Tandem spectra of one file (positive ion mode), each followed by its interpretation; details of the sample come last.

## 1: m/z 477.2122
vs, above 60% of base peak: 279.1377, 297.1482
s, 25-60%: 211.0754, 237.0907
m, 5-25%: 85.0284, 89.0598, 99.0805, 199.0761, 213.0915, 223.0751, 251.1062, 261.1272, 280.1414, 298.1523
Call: Likely formula C25H32O9 ([M+H]+, ion C25H33O9+). Estimated probability 0.97. Retention time: 3.2 min.
Peak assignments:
85.0284 C4H5O2+
89.0598 C4H9O2+
99.0805 C6H11O+
199.0761 C13H11O2+
211.0754 C14H11O2+
213.0915 C14H13O2+
223.0751 C15H11O2+
237.0907 C16H13O2+
251.1062 C17H15O2+
261.1272 C19H17O+
279.1377 C19H19O2+ loss of C6H14O7
297.1482 C19H21O3+ loss of C6H12O6

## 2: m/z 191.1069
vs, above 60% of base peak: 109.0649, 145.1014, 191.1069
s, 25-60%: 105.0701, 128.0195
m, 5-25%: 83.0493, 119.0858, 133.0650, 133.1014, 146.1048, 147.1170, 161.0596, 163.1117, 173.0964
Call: Ion formula C12H15O2+; adduct and structure open. Estimated probability 1.00. Retention time: 3.3 min.
Peak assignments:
83.0493 C5H7O+ loss of C7H8O
105.0701 C8H9+ loss of C4H6O2
109.0649 C7H9O+ loss of C5H6O
119.0858 C9H11+ loss of C3H4O2
133.0650 C9H9O+ loss of C3H6O
133.1014 C10H13+ loss of C2H2O2
145.1014 C11H13+ loss of CH2O2
147.1170 C11H15+ loss of CO2
161.0596 C10H9O2+ loss of C2H6
163.1117 C11H15O+ loss of CO
173.0964 C12H13O+ loss of H2O
191.1069 C12H15O2+ (precursor)

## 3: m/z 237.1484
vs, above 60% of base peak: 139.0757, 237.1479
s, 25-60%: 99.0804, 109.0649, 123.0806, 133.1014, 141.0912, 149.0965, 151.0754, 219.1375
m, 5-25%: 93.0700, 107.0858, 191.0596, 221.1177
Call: Ion formula C14H21O3+; adduct and structure open. Estimated probability 1.00. Retention time: 3.3 min.
Peak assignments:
93.0700 C7H9+ loss of C7H12O3
99.0804 C6H11O+ loss of C8H10O2
107.0858 C8H11+ loss of C6H10O3
109.0649 C7H9O+ loss of C7H12O2
123.0806 C8H11O+ loss of C6H10O2
133.1014 C10H13+ loss of C4H8O3
139.0757 C8H11O2+ loss of C6H10O
141.0912 C8H13O2+ loss of C6H8O
149.0965 C10H13O+ loss of C4H8O2
151.0754 C9H11O2+ loss of C5H10O
219.1375 C14H19O2+ loss of H2O
221.1177 C13H17O3+ loss of CH4
237.1479 C14H21O3+ (precursor)

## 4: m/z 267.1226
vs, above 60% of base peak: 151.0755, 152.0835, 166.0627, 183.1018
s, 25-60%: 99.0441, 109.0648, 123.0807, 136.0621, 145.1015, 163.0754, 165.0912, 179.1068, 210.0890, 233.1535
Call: Ion formula C14H19O5+; adduct and structure open. Estimated probability 0.97. Retention time: 3.3 min.
Peak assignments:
99.0441 C5H7O2+ loss of C9H12O3
109.0648 C7H9O+ loss of C7H10O4
123.0807 C8H11O+ loss of C6H8O4
145.1015 C11H13+ loss of C3H6O5
151.0755 C9H11O2+ loss of C5H8O3
152.0835 C9H12O2+•
163.0754 C10H11O2+ loss of C4H8O3
165.0912 C10H13O2+ loss of C4H6O3
166.0627 C9H10O3+•
179.1068 C11H15O2+ loss of C3H4O3
183.1018 C10H15O3+ loss of C4H4O2
210.0890 C11H14O4+•

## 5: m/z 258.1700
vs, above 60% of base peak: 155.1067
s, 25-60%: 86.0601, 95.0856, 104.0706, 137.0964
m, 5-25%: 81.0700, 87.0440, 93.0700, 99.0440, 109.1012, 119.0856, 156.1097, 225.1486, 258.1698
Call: Ion formula C13H24NO4+; adduct and structure open. Estimated probability 1.00. Retention time: 3.3 min.
Peak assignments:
81.0700 C6H9+ loss of C7H15NO4
86.0601 C4H8NO+ loss of C9H16O3
87.0440 C4H7O2+ loss of C9H17NO2
93.0700 C7H9+ loss of C6H15NO4
95.0856 C7H11+ loss of C6H13NO4
99.0440 C5H7O2+ loss of C8H17NO2
104.0706 C4H10NO2+ loss of C9H14O2
109.1012 C8H13+ loss of C5H11NO4
119.0856 C9H11+ loss of C4H13NO4
137.0964 C9H13O+ loss of C4H11NO3
155.1067 C9H15O2+ loss of C4H9NO2
258.1698 C13H24NO4+ (precursor)

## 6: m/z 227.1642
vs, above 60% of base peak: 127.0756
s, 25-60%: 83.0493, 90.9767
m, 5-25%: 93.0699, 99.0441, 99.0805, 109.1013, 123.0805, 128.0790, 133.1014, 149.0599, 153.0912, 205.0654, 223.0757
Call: Likely formula C13H22O3 ([M+H]+, ion C13H23O3+). Estimated probability 0.95. Retention time: 3.4 min.
Peak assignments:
83.0493 C5H7O+ loss of C8H16O2
93.0699 C7H9+ loss of C6H14O3
99.0441 C5H7O2+ loss of C8H16O
99.0805 C6H11O+ loss of C7H12O2
109.1013 C8H13+ loss of C5H10O3
123.0805 C8H11O+ loss of C5H12O2
127.0756 C7H11O2+ loss of C6H12O
133.1014 C10H13+ loss of C3H10O3
153.0912 C9H13O2+ loss of C4H10O

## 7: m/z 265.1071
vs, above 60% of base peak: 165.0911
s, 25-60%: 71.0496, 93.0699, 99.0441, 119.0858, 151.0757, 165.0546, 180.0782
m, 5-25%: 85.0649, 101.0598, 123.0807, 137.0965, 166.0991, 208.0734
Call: Ion formula C14H17O5+; adduct and structure open. Estimated probability 0.93. Retention time: 3.4 min.
Peak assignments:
71.0496 C4H7O+ loss of C10H10O4
85.0649 C5H9O+ loss of C9H8O4
93.0699 C7H9+ loss of C7H8O5
99.0441 C5H7O2+ loss of C9H10O3
101.0598 C5H9O2+ loss of C9H8O3
119.0858 C9H11+ loss of C5H6O5
123.0807 C8H11O+ loss of C6H6O4
137.0965 C9H13O+ loss of C5H4O4
151.0757 C9H11O2+ loss of C5H6O3
165.0546 C9H9O3+ loss of C5H8O2
165.0911 C10H13O2+ loss of C4H4O3
166.0991 C10H14O2+•
180.0782 C10H12O3+•
208.0734 C11H12O4+•

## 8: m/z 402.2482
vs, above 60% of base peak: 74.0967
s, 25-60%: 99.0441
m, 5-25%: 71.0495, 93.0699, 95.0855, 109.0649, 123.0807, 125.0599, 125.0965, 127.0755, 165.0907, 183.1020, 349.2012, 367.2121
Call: Ion formula C20H36NO7+; adduct and structure open. Estimated probability 0.91. Retention time: 3.5 min.
Peak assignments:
71.0495 C4H7O+
93.0699 C7H9+
95.0855 C7H11+
99.0441 C5H7O2+
109.0649 C7H9O+
123.0807 C8H11O+
125.0599 C7H9O2+
125.0965 C8H13O+
127.0755 C7H11O2+
165.0907 C10H13O2+
183.1020 C10H15O3+
349.2012 C20H29O5+ loss of 2 H2O + NH3
367.2121 C20H31O6+ loss of H2O + NH3

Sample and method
Sample origin: Homo sapiens
Acquired on: Q Exactive
Preparation in this study: Swab extracts dissolved in methanol:water (50:50); 5 ul injection; Q Exactive Thermo mass spectrometer, LC-MS/MS.
Study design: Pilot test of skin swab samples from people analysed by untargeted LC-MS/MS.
Sample metadata: method: Q Exactive, LC-MS/MS; extract: methanol:water (50:50); material: skin swab
Study: CMI Loreal pilot swab samples test
